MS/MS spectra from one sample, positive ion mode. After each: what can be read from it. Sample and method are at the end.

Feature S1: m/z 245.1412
245.141; 100 "precursor" / 121.103; 61 "C9H13+" / 91.055; 39 "C7H7+" / 93.071; 33 "C7H9+" / 79.055; 28 "C6H7+" / 163.113; 24 "C11H15O+ loss of CH6O4" / 139.113; 22 "C9H15O+" / 81.071; 18 "C6H9+" / 227.130; 17 "C12H19O4+ loss of H2O" / 95.087; 15 "C7H11+" / 67.055; 15 "C5H7+" / 69.071; 15 "C5H9+" / 145.103; 13 "C11H13+" / 168.112; 11 / 111.118; 10 "C8H15+" / 119.087; 10 "C9H11+" / 107.087; 10 "C8H11+" / 135.118; 9 "C10H15+"
Call: C12H21O5+; most likely C12H20O5 as [M+H]+. No structure assigned. Confidence 0.91. tR 283 s.
Structure candidates for C12H20O5 [M+H]+, most likely first: Pandangolide 1a, CC1CCCCCC(O)C(=O)C(O)CC(=O)O1: 0.09 | 6-[5-(carboxymethyl)oxolan-2-yl]hexanoic acid, O=C(O)CCCCCC1CCC(CC(=O)O)O1: 0.05 | O=C(O)CCCCCCCC1OC(=O)CC1O: 0.03 | none of these: 0.83

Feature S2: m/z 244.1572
167.108; 100 "C10H15O2+ loss of C2H7NO2" / 121.102; 89 "C9H13+" / 123.082; 64 "C8H11O+" / 149.098; 56 "C10H13O+ loss of C2H9NO3" / 99.045; 26 "C5H7O2+" / 109.066; 26 "C7H9O+" / 93.071; 21 "C7H9+" / 107.087; 20 "C8H11+" / 139.113; 17 "C9H15O+" / 181.124; 16 "C11H17O2+ loss of CH5NO2" / 95.086; 15 "C7H11+" / 113.061; 14 "C6H9O2+" / 105.071; 13 "C8H9+" / 111.082; 11 "C7H11O+" / 209.120; 10 "C12H17O3+ loss of H2O + NH3" / 131.087; 9 "C10H11+" / 227.130; 8 "C12H19O4+ loss of NH3" / 185.120; 8 "C10H17O3+ loss of C2H5NO"
Call: C12H22NO4+; most likely C12H18O4 as [M+NH4]+. No structure assigned. Confidence 0.98. tR 284 s.

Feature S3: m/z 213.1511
213.150; 100 "precursor" / 97.066; 63 "C6H9O+" / 55.055; 40 "C4H7+" / 97.102; 40 "C7H13+" / 71.050; 39 "C4H7O+" / 195.140; 37 "C12H19O2+ loss of H2O" / 81.071; 34 "C6H9+" / 93.071; 33 "C7H9+" / 83.086; 32 "C6H11+" / 88.076; 24 / 67.055; 23 "C5H7+" / 125.097; 23 "C8H13O+ loss of C4H8O2" / 107.086; 20 "C8H11+" / 149.098; 19 "C10H13O+ loss of C2H8O2" / 79.055; 18 "C6H7+" / 69.071; 14 "C5H9+" / 121.102; 14 "C9H13+ loss of C3H8O3" / 131.087; 12 "C10H11+ loss of C2H10O3"
Call: The ion is C12H21O3+. Confidence 1.00. tR 289 s.

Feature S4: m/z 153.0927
153.092; 100 "precursor" / 111.081; 23 "C7H11O+ loss of C2H2O" / 68.998; 18 "C3HO2+ loss of C6H12" / 93.071; 16 "C7H9+ loss of C2H4O2" / 69.071; 15 "C5H9+ loss of C4H4O2" / 135.082; 15 "C9H11O+ loss of H2O" / 111.045; 10 "C6H7O2+ loss of C3H6" / 89.003; 10 / 107.086; 9 "C8H11+ loss of CH2O2" / 79.055; 9 "C6H7+ loss of C3H6O2" / 125.098; 8 "C8H13O+ loss of CO" / 97.029; 8 "C5H5O2+ loss of C4H8" / 67.055; 8 "C5H7+ loss of C4H6O2" / 83.050; 8 "C5H7O+ loss of C4H6O" / 95.050; 7 "C6H7O+ loss of C3H6O" / 91.055; 7 "C7H7+ loss of C2H6O2" / 138.069; 5 / 142.054; 5
Call: The ion is C9H13O2+. Confidence 1.00. tR 292 s.

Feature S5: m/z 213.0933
119.050; 100 "C8H7O+ loss of C6H6O" / 91.055; 72 "C7H7+" / 213.093; 60 "precursor" / 107.050; 17 "C7H7O+" / 137.061; 17 "C8H9O2+ loss of C6H4" / 88.076; 14 / 195.082; 11 "C14H11O+ loss of H2O" / 167.087; 8 "C13H11+ loss of CH2O2" / 109.066; 6 "C7H9O+" / 81.071; 6 "C6H9+" / 165.072; 6 "C13H9+ loss of CH4O2" / 152.064; 6 / 185.098; 5 "C13H13O+ loss of CO" / 129.071; 5 "C10H9+ loss of C4H4O2" / 157.066; 5 "C11H9O+ loss of C3H4O" / 157.103; 5 "C12H13+ loss of C2O2" / 95.050; 5 "C6H7O+" / 107.086; 4
Call: The ion is C14H13O2+. Confidence 1.00. tR 295 s.
Structure candidates, most likely first: stilbene-4,4'-diol, Oc1ccc(C=Cc2ccc(O)cc2)cc1 as [M+H]+: 0.15 | 2-(hydroxymethyl)-6-[(4-hydroxyphenyl)methyl]phenol, OCc1cccc(Cc2ccc(O)cc2)c1O as [M+H-H2O]+: 0.07 | OCc1ccc(O)c(Cc2ccc(O)cc2)c1 as [M+H-H2O]+: 0.04 | none of these: 0.74

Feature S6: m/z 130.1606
130.160; 100 "precursor" / 88.113; 50 "C5H14N+ loss of C3H6" / 87.005; 22 / 74.097; 12 "C4H12N+ loss of C4H8" / 74.025; 10 / 57.071; 9 "C4H9+ loss of C4H11N" / 84.082; 6 / 77.999; 4 / 84.045; 4 / 113.965; 4 / 103.055; 3 / 85.066; 3 / 89.941; 2 / 88.076; 2 / 71.930; 2
Call: The ion is C8H20N+. Likely class: Organonitrogen compounds. Confidence 1.00. tR 298 s.

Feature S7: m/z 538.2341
105.035; 100 "C7H5O+" / 85.029; 73 "C4H5O2+" / 267.089; 71 "C13H15O6+" / 71.050; 59 "C4H7O+" / 129.056; 25 "C6H9O3+" / 97.030; 14 "C5H5O2+" / 147.067; 12 "C6H11O4+" / 123.045; 12 "C7H7O2+" / 83.050; 10 "C5H7O+" / 57.034; 9 "C3H5O+" / 249.078; 9 "C13H13O5+" / 127.040; 9 "C6H7O3+" / 145.051; 7 "C6H9O4+" / 91.055; 7 "C7H7+" / 111.046; 6 "C6H7O2+" / 69.034; 6 "C4H5O+" / 79.055; 6 "C6H7+" / 164.094; 4 "C6H14NO4+"
Call: C26H36NO11+; most likely C26H32O11 as [M+NH4]+. No structure assigned. Confidence 1.00. tR 303 s.

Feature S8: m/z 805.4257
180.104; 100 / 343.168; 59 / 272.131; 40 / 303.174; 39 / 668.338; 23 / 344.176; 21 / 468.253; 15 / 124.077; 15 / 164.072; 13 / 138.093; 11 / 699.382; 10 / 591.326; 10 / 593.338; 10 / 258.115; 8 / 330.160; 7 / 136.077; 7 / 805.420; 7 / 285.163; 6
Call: Unassigned. tR 312 s.

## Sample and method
Organism or sample type: Mus musculus
Mass spectrometer: Q Exactive
Study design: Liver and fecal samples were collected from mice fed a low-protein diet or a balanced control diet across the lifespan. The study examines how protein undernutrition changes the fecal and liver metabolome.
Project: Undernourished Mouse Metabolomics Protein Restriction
